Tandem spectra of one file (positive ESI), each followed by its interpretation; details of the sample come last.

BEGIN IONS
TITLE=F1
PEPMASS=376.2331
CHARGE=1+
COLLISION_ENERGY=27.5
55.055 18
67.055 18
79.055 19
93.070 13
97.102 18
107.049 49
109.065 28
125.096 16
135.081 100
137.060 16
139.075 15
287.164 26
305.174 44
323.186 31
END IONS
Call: Likely formula C18H30O7 ([M+NH4]+, ion C18H34NO7+). Confidence 0.94.
Peaks: 55.055 = C4H7+; 67.055 = C5H7+; 79.055 = C6H7+; 93.070 = C7H9+; 97.102 = C7H13+; 107.049 = C7H7O+; 109.065 = C7H9O+; 125.096 = C8H13O+; 135.081 = C9H11O+; 137.060 = C8H9O2+; 139.075 = C8H11O2+; 287.164 = C18H23O3+ (H11NO4 lost); 323.186 = C18H27O5+ (2 H2O + NH3 lost)

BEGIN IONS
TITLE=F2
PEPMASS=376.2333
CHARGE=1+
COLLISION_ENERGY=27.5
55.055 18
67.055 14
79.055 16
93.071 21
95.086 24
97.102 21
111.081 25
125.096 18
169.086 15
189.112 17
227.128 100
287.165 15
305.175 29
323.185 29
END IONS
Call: Likely formula C18H30O7 ([M+NH4]+, ion C18H34NO7+). Confidence 0.95.
Peaks: 55.055 = C4H7+; 67.055 = C5H7+; 79.055 = C6H7+; 93.071 = C7H9+; 95.086 = C7H11+; 97.102 = C7H13+; 111.081 = C7H11O+; 125.096 = C8H13O+; 169.086 = C9H13O3+; 189.112 = C9H17O4+ (C9H17NO3 lost); 227.128 = C12H19O4+ (C6H15NO3 lost); 287.165 = C18H23O3+ (H11NO4 lost); 305.175 = C18H25O4+ (H9NO3 lost)

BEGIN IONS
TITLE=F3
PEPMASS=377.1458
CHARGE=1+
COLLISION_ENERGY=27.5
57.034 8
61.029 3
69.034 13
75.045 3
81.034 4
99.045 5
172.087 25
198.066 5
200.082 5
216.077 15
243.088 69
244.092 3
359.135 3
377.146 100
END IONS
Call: C17H20N4O6, seen as [M+H]+. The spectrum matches Riboflavin, Cc1cc2nc3c(=O)[nH]c(=O)nc-3n(CC(O)C(O)C(O)CO)c2cc1C (MSI level 2).
Peaks: 57.034 = C3H5O+; 61.029 = C2H5O2+; 69.034 = C4H5O+; 75.045 = C3H7O2+; 81.034 = C5H5O+; 99.045 = C5H7O2+; 172.087 = C10H10N3+; 198.066 = C11H8N3O+ (C6H13NO5 lost); 200.082 = C11H10N3O+ (C6H11NO5 lost); 216.077 = C11H10N3O2+ (C6H11NO4 lost); 359.135 = C17H19N4O5+ (H2O lost); 377.146 = C17H21N4O6+ precursor

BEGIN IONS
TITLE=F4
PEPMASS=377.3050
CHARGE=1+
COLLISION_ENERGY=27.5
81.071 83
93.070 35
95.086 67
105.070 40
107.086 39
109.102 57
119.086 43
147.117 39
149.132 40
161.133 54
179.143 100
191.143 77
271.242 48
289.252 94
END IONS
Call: Composition C24H41O3+; not identified further. Confidence 0.95.
Peaks: 81.071 = C6H9+; 93.070 = C7H9+; 95.086 = C7H11+; 105.070 = C8H9+; 107.086 = C8H11+; 109.102 = C8H13+; 119.086 = C9H11+; 147.117 = C11H15+; 149.132 = C11H17+; 161.133 = C12H17+; 179.143 = C12H19O+ (C12H22O2 lost); 191.143 = C13H19O+ (C11H22O2 lost); 271.242 = C20H31+ (C4H10O3 lost); 289.252 = C20H33O+ (C4H8O2 lost)

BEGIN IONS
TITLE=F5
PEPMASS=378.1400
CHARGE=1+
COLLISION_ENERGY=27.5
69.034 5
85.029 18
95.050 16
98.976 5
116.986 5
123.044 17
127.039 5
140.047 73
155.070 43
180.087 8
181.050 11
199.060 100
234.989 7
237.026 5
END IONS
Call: Glucosyringic acid, COc1cc(C(=O)O)cc(OC)c1OC1OC(CO)C(O)C(O)C1O or a close isomer (C15H20O10, [M+NH4]+). Likely class: Tannins. Confidence 0.92.
Chance of each structure for C15H20O10 [M+NH4]+: Glucosyringic acid, COc1cc(C(=O)O)cc(OC)c1OC1OC(CO)C(O)C(O)C1O: 0.39; Benzoic acid + 1O, 2MeO, O-Hex, COc1cc(C(=O)OC2OC(CO)C(O)C(O)C2O)cc(OC)c1O: 0.12; not listed: 0.49
Peaks: 69.034 = C4H5O+; 85.029 = C4H5O2+; 95.050 = C6H7O+; 123.044 = C7H7O2+; 127.039 = C6H7O3+; 140.047 = C7H8O3+•; 155.070 = C8H11O3+; 180.087 = C6H14NO5+ (C9H10O5 lost); 181.050 = C9H9O4+ (C6H15NO6 lost); 199.060 = C9H11O5+ (C6H13NO5 lost)

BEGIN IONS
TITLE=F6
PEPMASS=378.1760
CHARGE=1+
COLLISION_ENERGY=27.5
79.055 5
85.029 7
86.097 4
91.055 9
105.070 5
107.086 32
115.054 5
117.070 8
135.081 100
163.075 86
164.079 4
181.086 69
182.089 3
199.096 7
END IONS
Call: Level 3: related to the [M+NH4]+ ion of Geniposidic acid, O=C(O)C1=COC(OC2OC(CO)C(O)C(O)C2O)C2C(CO)=CCC12, with +H2 -O (-13.9793 Da). Likely C16H24O9, observed as [M+NH4]+. The link is tentative.
Peaks: 79.055 = C6H7+; 85.029 = C4H5O2+; 91.055 = C7H7+; 105.070 = C8H9+; 107.086 = C8H11+; 117.070 = C9H9+; 135.081 = C9H11O+; 163.075 = C10H11O2+; 181.086 = C10H13O3+ (C6H15NO6 lost)

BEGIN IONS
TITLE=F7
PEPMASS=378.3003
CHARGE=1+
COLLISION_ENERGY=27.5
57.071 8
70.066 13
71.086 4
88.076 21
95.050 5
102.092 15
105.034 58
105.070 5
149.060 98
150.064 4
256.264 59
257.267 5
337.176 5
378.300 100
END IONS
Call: Composition C23H40NO3+; not identified further. Confidence 0.95.
Peaks: 57.071 = C4H9+; 70.066 = C4H8N+; 71.086 = C5H11+; 88.076 = C4H10NO+; 95.050 = C6H7O+; 102.092 = C5H12NO+; 105.034 = C7H5O+; 105.070 = C8H9+; 149.060 = C9H9O2+; 256.264 = C16H34NO+ (C7H6O2 lost); 378.300 = C23H40NO3+ precursor

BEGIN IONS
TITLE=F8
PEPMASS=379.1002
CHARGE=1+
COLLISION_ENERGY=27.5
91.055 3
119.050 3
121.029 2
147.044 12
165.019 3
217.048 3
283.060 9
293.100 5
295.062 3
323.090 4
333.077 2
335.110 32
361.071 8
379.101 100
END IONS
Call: Composition C16H20NaO9+; not identified further. Confidence 0.94.
Peaks: 91.055 = C7H7+; 119.050 = C8H7O+; 121.029 = C7H5O2+; 147.044 = C9H7O2+; 165.019 = C8H5O4+; 283.060 = C16H11O5+ (H9NaO4 lost); 293.100 = C13H18NaO6+ (C3H2O3 lost); 335.110 = C15H20NaO7+ (CO2 lost); 379.101 = C16H20NaO9+ precursor

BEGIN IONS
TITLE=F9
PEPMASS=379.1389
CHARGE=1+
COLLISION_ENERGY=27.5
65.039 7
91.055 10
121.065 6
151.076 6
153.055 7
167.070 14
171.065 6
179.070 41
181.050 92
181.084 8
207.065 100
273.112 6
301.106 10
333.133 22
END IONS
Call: Likely formula C19H22O8 ([M+H]+, ion C19H23O8+). Confidence 0.95.
Chance of each structure for C19H22O8 [M+H]+: COc1cc(C(=O)C(CO)c2cc(OC)c(O)c(OC)c2)cc(OC)c1O: 0.18; COc1cc(C(=O)C(CO)Oc2c(OC)cccc2OC)cc(OC)c1O: 0.07; not listed: 0.75
Peaks: 65.039 = C5H5+; 91.055 = C7H7+; 121.065 = C8H9O+; 151.076 = C9H11O2+; 153.055 = C8H9O3+; 167.070 = C9H11O3+; 171.065 = C8H11O4+; 179.070 = C10H11O3+; 181.050 = C9H9O4+ (C10H14O4 lost); 207.065 = C11H11O4+ (C8H12O4 lost); 273.112 = C16H17O4+ (C3H6O4 lost); 333.133 = C18H21O6+ (CH2O2 lost)

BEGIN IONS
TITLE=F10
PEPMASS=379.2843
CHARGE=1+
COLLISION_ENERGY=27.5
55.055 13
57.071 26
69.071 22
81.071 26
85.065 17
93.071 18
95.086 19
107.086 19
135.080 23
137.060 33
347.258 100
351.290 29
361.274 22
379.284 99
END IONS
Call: Composition C23H39O4+; not identified further. Confidence 0.99.
Peaks: 55.055 = C4H7+; 57.071 = C4H9+; 69.071 = C5H9+; 81.071 = C6H9+; 85.065 = C5H9O+; 93.071 = C7H9+; 95.086 = C7H11+; 107.086 = C8H11+; 135.080 = C9H11O+; 137.060 = C8H9O2+; 347.258 = C22H35O3+ (CH4O lost); 351.290 = C22H39O3+ (CO lost); 361.274 = C23H37O3+ (H2O lost); 379.284 = C23H39O4+ precursor

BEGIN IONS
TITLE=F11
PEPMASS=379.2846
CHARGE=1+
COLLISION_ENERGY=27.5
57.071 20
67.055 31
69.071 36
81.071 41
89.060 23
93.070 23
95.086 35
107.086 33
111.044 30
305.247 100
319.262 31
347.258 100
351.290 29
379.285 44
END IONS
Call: Composition C23H39O4+; not identified further. Confidence 0.99.
Peaks: 57.071 = C4H9+; 67.055 = C5H7+; 69.071 = C5H9+; 81.071 = C6H9+; 93.070 = C7H9+; 95.086 = C7H11+; 107.086 = C8H11+; 111.044 = C6H7O2+; 305.247 = C20H33O2+ (C3H6O2 lost); 347.258 = C22H35O3+ (CH4O lost); 351.290 = C22H39O3+ (CO lost); 379.285 = C23H39O4+ precursor

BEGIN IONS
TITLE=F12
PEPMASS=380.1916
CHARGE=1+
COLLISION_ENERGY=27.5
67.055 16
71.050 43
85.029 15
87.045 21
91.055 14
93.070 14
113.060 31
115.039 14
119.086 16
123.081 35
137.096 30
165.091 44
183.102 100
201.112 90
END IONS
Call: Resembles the [M+NH4]+ spectrum of 12:4+3O fatty acyl hexoside (O=C(O)CC1CCC(=O)C1CC=CCCOC1OC(CO)C(O)C(O)C1O, m/z 406.2072); the precursor differs by -C2H2. Likely C16H26O9, observed as [M+NH4]+. Treat the relationship as a lead only.
Peaks: 67.055 = C5H7+; 71.050 = C4H7O+; 85.029 = C4H5O2+; 91.055 = C7H7+; 93.070 = C7H9+; 119.086 = C9H11+; 123.081 = C8H11O+; 137.096 = C9H13O+; 165.091 = C10H13O2+; 183.102 = C10H15O3+ (C6H15NO6 lost); 201.112 = C10H17O4+ (C6H13NO5 lost)

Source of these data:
Species named by the depositors: Sagittaria trifolia
Instrument: Q Exactive
Title: Reference metabolome of Sagittaria trifolia, several tissues, redundant spectra removed
